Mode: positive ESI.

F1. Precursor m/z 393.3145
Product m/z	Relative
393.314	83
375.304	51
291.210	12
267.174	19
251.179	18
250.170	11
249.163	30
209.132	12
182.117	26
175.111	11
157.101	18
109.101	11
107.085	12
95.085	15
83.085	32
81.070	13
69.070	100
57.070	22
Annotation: The ion is C28H41O+. Likely class: Steroids and steroid derivatives. Retention time: 7.0 min.
Annotated peaks: 57.070: C4H9+ | 69.070: C5H9+ | 81.070: C6H9+ | 83.085: C6H11+ | 95.085: C7H11+ | 107.085: C8H11+ | 109.101: C8H13+ | 157.101: C12H13+ | 175.111: C12H15O+ | 209.132: C16H17+ | 249.163: C19H21+ | 251.179: C19H23+ | 267.174: C19H23O+ | 291.210: C22H27+ | 375.304: C28H39+ (H2O lost) | 393.314: precursor

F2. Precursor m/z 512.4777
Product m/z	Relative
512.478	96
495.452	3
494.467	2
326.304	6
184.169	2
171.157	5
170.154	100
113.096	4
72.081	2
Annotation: Best ion formula, uncertain: C30H62N3O3+. Retention time: 7.0 min.
Annotated peaks: 113.096: C7H13O+ | 170.154: C10H20NO+ | 326.304: C20H40NO2+ | 512.478: precursor

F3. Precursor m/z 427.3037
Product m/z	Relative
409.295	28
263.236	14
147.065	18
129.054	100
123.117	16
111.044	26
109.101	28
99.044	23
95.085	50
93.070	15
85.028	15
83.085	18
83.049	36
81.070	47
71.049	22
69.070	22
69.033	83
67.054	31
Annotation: The ion is C24H43O6+. Retention time: 6.8 min.
Possible structures (probability): CCCCCC=CCC=CCCCCCCCC(=O)OC(CO)C1OCC(O)C1O as [M+H]+ 0.09 | CCCCCCC(O)CC=CCCCCCCCC(=O)OC(CO)C1OCC(O)C1O as [M+H-H2O]+ 0.04 | other 0.87
Annotated peaks: 67.054: C5H7+ | 69.033: C4H5O+ | 69.070: C5H9+ | 71.049: C4H7O+ | 81.070: C6H9+ | 83.049: C5H7O+ | 83.085: C6H11+ | 85.028: C4H5O2+ | 93.070: C7H9+ | 95.085: C7H11+ | 99.044: C5H7O2+ | 109.101: C8H13+ | 111.044: C6H7O2+ | 123.117: C9H15+ | 129.054: C6H9O3+ | 147.065: C6H11O4+ | 263.236: C18H31O+ | 409.295: C24H41O5+ (H2O lost)

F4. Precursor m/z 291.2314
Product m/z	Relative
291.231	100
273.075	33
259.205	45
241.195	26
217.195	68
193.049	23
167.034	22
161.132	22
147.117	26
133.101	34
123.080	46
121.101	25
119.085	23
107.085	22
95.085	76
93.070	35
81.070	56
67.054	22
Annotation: The ion is C19H31O2+. Possibly formed in the source. Retention time: 7.0 min.
Annotated peaks: 67.054: C5H7+ | 81.070: C6H9+ | 93.070: C7H9+ | 95.085: C7H11+ | 107.085: C8H11+ | 119.085: C9H11+ | 123.080: C8H11O+ | 133.101: C10H13+ | 147.117: C11H15+ | 161.132: C12H17+ | 217.195: C16H25+ (C3H6O2 lost) | 241.195: C18H25+ (CH6O2 lost) | 259.205: C18H27O+ (CH4O lost) | 291.231: precursor

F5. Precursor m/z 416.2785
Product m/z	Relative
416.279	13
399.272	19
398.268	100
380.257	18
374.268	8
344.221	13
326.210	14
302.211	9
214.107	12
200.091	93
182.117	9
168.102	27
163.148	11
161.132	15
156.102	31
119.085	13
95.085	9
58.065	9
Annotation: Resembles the [M+H]+ spectrum of a known compound (CCC(C)c1c(O)c(C(=O)C2C3C(C)CC(C)CC3C=CC2C2(C)OC2C)c(O)n1C, m/z 430.2952); the precursor differs by -CH2. That gives C25H37NO4 ([M+H]+). Most simply one CH2 fewer (demethylated form or lower homolog), position undetermined. The formula is firmer than the structure. Retention time: 7.0 min.
Annotated peaks: 95.085: C7H11+ | 119.085: C9H11+ | 156.102: C8H14NO2+ | 161.132: C12H17+ | 163.148: C12H19+ | 168.102: C9H14NO2+ | 182.117: C10H16NO2+ | 200.091: C9H14NO4+ | 214.107: C10H16NO4+ | 302.211: C19H28NO2+ | 326.210: C21H28NO2+ (C4H10O2 lost) | 344.221: C21H30NO3+ (C4H8O lost) | 374.268: C23H36NO3+ (C2H2O lost) | 380.257: C25H34NO2+ (2 H2O lost) | 398.268: C25H36NO3+ (H2O lost) | 416.279: precursor

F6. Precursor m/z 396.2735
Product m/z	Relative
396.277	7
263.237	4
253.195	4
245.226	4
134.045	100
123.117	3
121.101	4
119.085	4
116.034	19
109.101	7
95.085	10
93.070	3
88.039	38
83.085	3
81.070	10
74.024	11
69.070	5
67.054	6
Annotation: Ion C22H38NO5+, likely [M+H]+ of C22H37NO5; structure open. Retention time: 6.9 min.
Annotated peaks: 67.054: C5H7+ | 69.070: C5H9+ | 74.024: C2H4NO2+ | 81.070: C6H9+ | 88.039: C3H6NO2+ | 95.085: C7H11+ | 109.101: C8H13+ | 116.034: C4H6NO3+ | 119.085: C9H11+ | 134.045: C4H8NO4+ | 253.195: C19H25+ | 263.237: C18H31O+ | 396.277: precursor

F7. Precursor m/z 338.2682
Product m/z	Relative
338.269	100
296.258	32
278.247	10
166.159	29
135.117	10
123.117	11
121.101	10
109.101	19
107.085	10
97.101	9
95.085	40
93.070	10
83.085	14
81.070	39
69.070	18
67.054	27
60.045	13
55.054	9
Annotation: The ion is C20H36NO3+. Retention time: 7.0 min.
Annotated peaks: 55.054: C4H7+ | 60.045: C2H6NO+ | 67.054: C5H7+ | 69.070: C5H9+ | 81.070: C6H9+ | 83.085: C6H11+ | 93.070: C7H9+ | 95.085: C7H11+ | 97.101: C7H13+ | 107.085: C8H11+ | 109.101: C8H13+ | 123.117: C9H15+ | 135.117: C10H15+ | 166.159: C11H20N+ | 278.247: C18H32NO+ (C2H4O2 lost) | 296.258: C18H34NO2+ (C2H2O lost) | 338.269: precursor

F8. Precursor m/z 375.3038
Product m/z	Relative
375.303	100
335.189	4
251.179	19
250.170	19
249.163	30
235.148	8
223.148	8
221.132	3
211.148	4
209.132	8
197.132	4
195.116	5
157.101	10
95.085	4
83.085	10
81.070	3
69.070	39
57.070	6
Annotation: The ion is C28H39+. Retention time: 7.0 min.
Annotated peaks: 57.070: C4H9+ | 69.070: C5H9+ | 81.070: C6H9+ | 83.085: C6H11+ | 95.085: C7H11+ | 157.101: C12H13+ | 195.116: C15H15+ | 197.132: C15H17+ | 209.132: C16H17+ | 211.148: C16H19+ | 221.132: C17H17+ | 223.148: C17H19+ | 235.148: C18H19+ | 249.163: C19H21+ | 250.170: C19H22+• | 251.179: C19H23+ | 375.303: precursor

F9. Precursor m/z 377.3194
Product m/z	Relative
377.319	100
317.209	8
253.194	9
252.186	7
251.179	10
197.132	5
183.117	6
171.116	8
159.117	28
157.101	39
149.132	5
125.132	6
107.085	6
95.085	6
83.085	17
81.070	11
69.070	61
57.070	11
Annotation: The ion is C28H41+. Retention time: 6.8 min.
Annotated peaks: 57.070: C4H9+ | 69.070: C5H9+ | 81.070: C6H9+ | 83.085: C6H11+ | 95.085: C7H11+ | 107.085: C8H11+ | 125.132: C9H17+ | 149.132: C11H17+ | 157.101: C12H13+ | 159.117: C12H15+ | 171.116: C13H15+ | 183.117: C14H15+ | 197.132: C15H17+ | 251.179: C19H23+ | 252.186: C19H24+• | 253.194: C19H25+ | 377.319: precursor

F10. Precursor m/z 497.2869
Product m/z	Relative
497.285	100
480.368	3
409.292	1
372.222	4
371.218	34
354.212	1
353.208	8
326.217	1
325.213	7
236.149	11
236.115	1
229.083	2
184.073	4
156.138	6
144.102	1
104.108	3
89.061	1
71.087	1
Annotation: The ion is C28H42NaO6+. This ion alone may not settle the call. Retention time: 6.8 min.
Annotated peaks: 184.073: C9H12O4+• | 229.083: C12H14NaO3+ | 325.213: C20H30NaO2+ | 353.208: C21H30NaO3+ | 371.218: C21H32NaO4+ | 497.285: precursor

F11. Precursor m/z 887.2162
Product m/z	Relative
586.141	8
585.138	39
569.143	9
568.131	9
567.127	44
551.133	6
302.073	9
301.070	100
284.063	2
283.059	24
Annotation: Unassigned. Retention time: 6.9 min.

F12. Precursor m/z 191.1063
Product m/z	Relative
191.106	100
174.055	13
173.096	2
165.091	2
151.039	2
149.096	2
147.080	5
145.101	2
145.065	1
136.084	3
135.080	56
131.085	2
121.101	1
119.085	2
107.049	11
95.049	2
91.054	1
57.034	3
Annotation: The ion is C12H15O2+. Retention time: 6.7 min.
Annotated peaks: 57.034: C3H5O+ | 107.049: C7H7O+ (C5H8O lost) | 135.080: C9H11O+ (C3H4O lost) | 147.080: C10H11O+ (C2H4O lost) | 191.106: precursor

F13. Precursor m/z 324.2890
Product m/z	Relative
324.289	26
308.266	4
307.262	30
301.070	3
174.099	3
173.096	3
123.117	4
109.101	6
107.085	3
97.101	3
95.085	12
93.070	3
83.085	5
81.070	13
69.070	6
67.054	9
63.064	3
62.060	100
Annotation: [M+H]+ of NAE 18:2, C20H37NO2. Retention time: 6.7 min.
Annotated peaks: 62.060: C2H8NO+ | 67.054: C5H7+ | 69.070: C5H9+ | 81.070: C6H9+ | 83.085: C6H11+ | 95.085: C7H11+ | 109.101: C8H13+ | 307.262: C20H35O2+ (NH3 lost) | 324.289: precursor

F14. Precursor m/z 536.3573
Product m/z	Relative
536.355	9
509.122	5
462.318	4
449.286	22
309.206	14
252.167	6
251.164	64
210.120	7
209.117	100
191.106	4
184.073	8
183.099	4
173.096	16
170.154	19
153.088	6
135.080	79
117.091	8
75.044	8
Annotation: Ion C30H50NO7+, likely [M+NH4]+ of C30H46O7; structure open. Retention time: 6.8 min.
Annotated peaks: 75.044: C3H7O2+ | 117.091: C6H13O2+ | 135.080: C9H11O+ | 170.154: C10H20NO+ | 173.096: C12H13O+ | 191.106: C12H15O2+ | 209.117: C12H17O3+ | 251.164: C15H23O3+ | 309.206: C18H29O4+ | 536.355: precursor

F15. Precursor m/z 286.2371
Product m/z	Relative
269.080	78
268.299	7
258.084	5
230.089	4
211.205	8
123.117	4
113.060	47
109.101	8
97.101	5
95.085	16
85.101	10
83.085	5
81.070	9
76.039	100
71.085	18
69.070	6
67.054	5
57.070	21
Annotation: [M+H]+ of C16H31NO3: Gly-C14:0, CCCCCCCCCCCCCC(=O)NCC(=O)O, or an isomer much like it. Retention time: 6.7 min.
Possible structures for C16H31NO3 [M+H]+ (probability): Gly-C14:0, CCCCCCCCCCCCCC(=O)NCC(=O)O 0.97 | other 0.03
Annotated peaks: 57.070: C4H9+ | 67.054: C5H7+ | 69.070: C5H9+ | 71.085: C5H11+ | 76.039: C2H6NO2+ | 81.070: C6H9+ | 83.085: C6H11+ | 85.101: C6H13+ | 95.085: C7H11+ | 97.101: C7H13+ | 109.101: C8H13+ | 113.060: C6H9O2+ | 123.117: C9H15+ | 211.205: C14H27O+ (C2H5NO2 lost)

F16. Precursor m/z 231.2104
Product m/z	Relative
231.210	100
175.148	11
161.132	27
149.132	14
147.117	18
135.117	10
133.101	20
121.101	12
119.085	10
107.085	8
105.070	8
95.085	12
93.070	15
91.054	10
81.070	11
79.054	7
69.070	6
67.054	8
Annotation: The ion is C17H27+. Retention time: 6.8 min.
Annotated peaks: 67.054: C5H7+ | 69.070: C5H9+ | 79.054: C6H7+ | 81.070: C6H9+ | 91.054: C7H7+ | 93.070: C7H9+ | 95.085: C7H11+ | 105.070: C8H9+ | 107.085: C8H11+ | 119.085: C9H11+ | 133.101: C10H13+ (C7H14 lost) | 135.117: C10H15+ (C7H12 lost) | 147.117: C11H15+ (C6H12 lost) | 149.132: C11H17+ (C6H10 lost) | 161.132: C12H17+ (C5H10 lost) | 175.148: C13H19+ (C4H8 lost) | 231.210: precursor

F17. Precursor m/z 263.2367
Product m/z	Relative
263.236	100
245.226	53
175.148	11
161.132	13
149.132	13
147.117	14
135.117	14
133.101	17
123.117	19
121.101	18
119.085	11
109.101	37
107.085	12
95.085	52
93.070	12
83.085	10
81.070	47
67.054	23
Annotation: The ion is C18H31O+. Likely class: Fatty Acyls. Retention time: 6.7 min.
Annotated peaks: 67.054: C5H7+ | 81.070: C6H9+ | 83.085: C6H11+ | 93.070: C7H9+ | 95.085: C7H11+ | 107.085: C8H11+ | 109.101: C8H13+ | 119.085: C9H11+ | 123.117: C9H15+ | 133.101: C10H13+ | 135.117: C10H15+ | 147.117: C11H15+ | 149.132: C11H17+ | 161.132: C12H17+ | 175.148: C13H19+ (C5H12O lost) | 245.226: C18H29+ (H2O lost) | 263.236: precursor

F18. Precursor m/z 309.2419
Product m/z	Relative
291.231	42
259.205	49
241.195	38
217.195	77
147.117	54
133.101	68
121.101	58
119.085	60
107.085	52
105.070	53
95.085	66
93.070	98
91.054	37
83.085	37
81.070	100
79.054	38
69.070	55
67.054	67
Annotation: The ion is C19H33O3+. Retention time: 6.9 min.
Annotated peaks: 67.054: C5H7+ | 69.070: C5H9+ | 79.054: C6H7+ | 81.070: C6H9+ | 83.085: C6H11+ | 91.054: C7H7+ | 93.070: C7H9+ | 95.085: C7H11+ | 105.070: C8H9+ | 107.085: C8H11+ | 119.085: C9H11+ | 133.101: C10H13+ | 147.117: C11H15+ | 217.195: C16H25+ (C3H8O3 lost) | 241.195: C18H25+ (CH8O3 lost) | 259.205: C18H27O+ (CH6O2 lost) | 291.231: C19H31O2+ (H2O lost)

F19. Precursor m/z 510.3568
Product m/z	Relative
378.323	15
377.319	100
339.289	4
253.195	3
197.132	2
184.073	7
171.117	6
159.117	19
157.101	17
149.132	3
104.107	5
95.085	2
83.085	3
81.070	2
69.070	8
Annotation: Best ion formula, uncertain: C32H48NO4+. Retention time: 6.7 min.
Annotated peaks: 69.070: C5H9+ | 104.107: C5H14NO+ | 157.101: C12H13+ | 159.117: C12H15+ | 171.117: C13H15+ | 339.289: C21H39O3+ | 377.319: C28H41+

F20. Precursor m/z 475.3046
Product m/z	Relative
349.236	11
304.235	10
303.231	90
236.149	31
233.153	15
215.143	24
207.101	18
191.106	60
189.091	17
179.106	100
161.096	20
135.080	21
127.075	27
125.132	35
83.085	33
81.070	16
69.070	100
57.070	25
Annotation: The ion is C28H43O6+. Retention time: 6.8 min.
Annotated peaks: 57.070: C4H9+ | 69.070: C5H9+ | 81.070: C6H9+ | 83.085: C6H11+ | 125.132: C9H17+ | 127.075: C7H11O2+ | 135.080: C9H11O+ | 161.096: C11H13O+ | 179.106: C11H15O2+ | 189.091: C12H13O2+ | 191.106: C12H15O2+ | 207.101: C12H15O3+ | 215.143: C15H19O+ | 233.153: C15H21O2+ | 303.231: C20H31O2+ | 349.236: C21H33O4+

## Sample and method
Organism or sample type: Alternaria
Mass spectrometer: Q Exactive
Sample metadata: extract: ethyl acetate; time: 3 weeks; material: fungal culture extract; method: C18 reverse phase, positive ESI, Q Exactive
Study: Chemical and Genetic Fungal Diversity
Repository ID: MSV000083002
